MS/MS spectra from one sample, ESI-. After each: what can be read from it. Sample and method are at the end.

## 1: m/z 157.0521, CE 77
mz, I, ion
47.059, 9, 
59.014, 31, 
65.015, 52, C3HN2- loss of C5H4N2
89.015, 11, 
91.031, 16, C5H3N2- loss of C3H2N2
115.030, 38, 
130.041, 100, C7H4N3- loss of HCN
157.052, 64, C8H5N4- (precursor)
ID: C8H5N4-; most likely C8H6N4 as [M-H]-. No structure assigned. Elutes at 19.5 min.
Structure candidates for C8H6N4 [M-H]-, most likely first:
[3-(cyanoamino)phenyl]cyanamide, N#CNc1cccc(NC#N)c1, p=0.06
[2-(cyanoamino)phenyl]cyanamide, N#CNc1ccccc1NC#N, p=0.06
quinoxaline-2,3-diimine, N=C1N=c2ccccc2=NC1=N, p=0.05
[4-(cyanoamino)phenyl]cyanamide, N#CNc1ccc(NC#N)cc1, p=0.04
other, p=0.79

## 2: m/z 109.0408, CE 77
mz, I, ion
40.019, 8, C2H2N- loss of C3H3NO
41.999, 8, CNO- loss of C4H5N
44.014, 3, 
50.004, 13, C3N- loss of C2H5NO
58.030, 14, 
65.015, 6, C3HN2- loss of C2H4O
67.030, 100, C3H3N2- loss of C2H2O
68.014, 5, C3H2NO- loss of C2H3N
82.030, 20, C4H4NO- loss of HCN
109.041, 50, C5H5N2O- (precursor)
ID: C5H5N2O-; most likely C5H6N2O as [M-H]-. No structure assigned. Elutes at 19.5 min.
Structure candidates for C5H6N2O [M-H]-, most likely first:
N-[(Z)-2-cyanoethenyl]acetamide, CC(=O)NC=CC#N, p=0.30
N-(1-cyanoethenyl)acetamide, C=C(C#N)NC(C)=O, p=0.08
other, p=0.62

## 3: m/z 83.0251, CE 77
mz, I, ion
40.007, 10, 
40.019, 10, C2H2N- loss of HNCO
41.015, 39, 
41.999, 16, CNO- loss of C2H3N
65.015, 3, C3HN2- loss of H2O
68.002, 7, C2N2O-•
83.025, 100, C3H3N2O- (precursor)
ID: Ion formula C3H3N2O-; adduct and structure open. Elutes at 19.5 min.

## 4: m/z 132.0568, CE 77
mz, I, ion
41.014, 13, 
58.014, 11, 
65.015, 100, C3HN2- loss of C4H5N
67.030, 15, C3H3N2- loss of C4H3N
91.030, 18, C5H3N2- loss of C2H3N
92.025, 24, C4H2N3- loss of C3H4
106.041, 68, C5H4N3- loss of C2H2
106.049, 12, 
ID: Ion formula C7H6N3-; adduct and structure open. Elutes at 19.5 min.

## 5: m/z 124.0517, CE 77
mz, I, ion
41.015, 100, 
66.010, 9, 
82.030, 26, C4H4NO- loss of CH2N2
82.041, 50, C3H4N3- loss of C2H2O
124.052, 43, C5H6N3O- (precursor)
ID: Ion formula C5H6N3O-; adduct and structure open. Elutes at 19.5 min.

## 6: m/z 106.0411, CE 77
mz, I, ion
41.015, 37, 
64.019, 8, C4H2N- loss of CH2N2
65.015, 9, C3HN2- loss of C2H3N
79.030, 1, 
106.041, 100, C5H4N3- (precursor)
ID: Ion formula C5H4N3-; adduct and structure open. Elutes at 19.6 min.

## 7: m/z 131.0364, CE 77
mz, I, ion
64.007, 8, C3N2-•
65.015, 62, C3HN2- loss of C3H2N2
89.015, 48, 
90.010, 22, C4N3- loss of C2H3N
104.025, 9, 
131.036, 100, C6H3N4- (precursor)
ID: Ion formula C6H3N4-; adduct and structure open. Likely class: Organonitrogen compounds. Elutes at 19.5 min.

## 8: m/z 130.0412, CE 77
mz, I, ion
41.015, 6, 
64.007, 8, C3N2-•
65.015, 24, C3HN2- loss of C4H3N
70.999, 4, 
89.015, 8, 
101.082, 4, 
103.031, 5, 
130.041, 100, C7H4N3- (precursor)
ID: Ion formula C7H4N3-; adduct and structure open. Elutes at 19.5 min.

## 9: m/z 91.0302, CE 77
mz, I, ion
40.019, 15, 
44.969, 9, 
50.004, 50, C3N- loss of C2H3N
64.007, 11, C3N2-•
91.030, 100, C5H3N2- (precursor)
ID: Ion formula C5H3N2-; adduct and structure open. Elutes at 19.5 min.

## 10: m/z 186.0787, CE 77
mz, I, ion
65.015, 22, C3HN2- loss of C6H7N3
121.052, 100, C5H5N4- loss of C4H3N
125.098, 15, 
144.057, 34, C8H6N3- loss of CH2N2
159.068, 30, C8H7N4- loss of HCN
186.080, 32, C9H8N5- (precursor)
ID: C9H8N5-; most likely C9H9N5 as [M-H]-. No structure assigned. Elutes at 19.5 min.

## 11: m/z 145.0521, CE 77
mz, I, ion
65.015, 24, C3HN2- loss of C4H4N2
118.041, 100, C6H4N3- loss of HCN
122.952, 12, 
145.052, 70, C7H5N4- (precursor)
ID: C7H5N4-; most likely C7H6N4 as [M-H]-. No structure assigned. Elutes at 19.5 min.
Structure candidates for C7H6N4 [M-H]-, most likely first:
4,7-dihydropyrazolo[1,5-a]pyrimidine-6-carbonitrile, N#CC1=CNc2ccnn2C1, p=0.06
5,8-dihydroimidazo[1,2-a]pyrimidine-6-carbonitrile, N#CC1=CNc2nccn2C1, p=0.04
other, p=0.90

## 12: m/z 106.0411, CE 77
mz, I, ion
41.015, 22, 
64.019, 5, C4H2N- loss of CH2N2
65.015, 6, C3HN2- loss of C2H3N
106.041, 100, C5H4N3- (precursor)
ID: Ion formula C5H4N3-; adduct and structure open. Elutes at 19.5 min.

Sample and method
Species: Escherichia coli
Mass spectrometer: Thermo Orbitrap Exploris 240
Treatment: untreated growth control
Time: 4 h
Strain: clinical isolate
Material: bacterial cell pellet
Title: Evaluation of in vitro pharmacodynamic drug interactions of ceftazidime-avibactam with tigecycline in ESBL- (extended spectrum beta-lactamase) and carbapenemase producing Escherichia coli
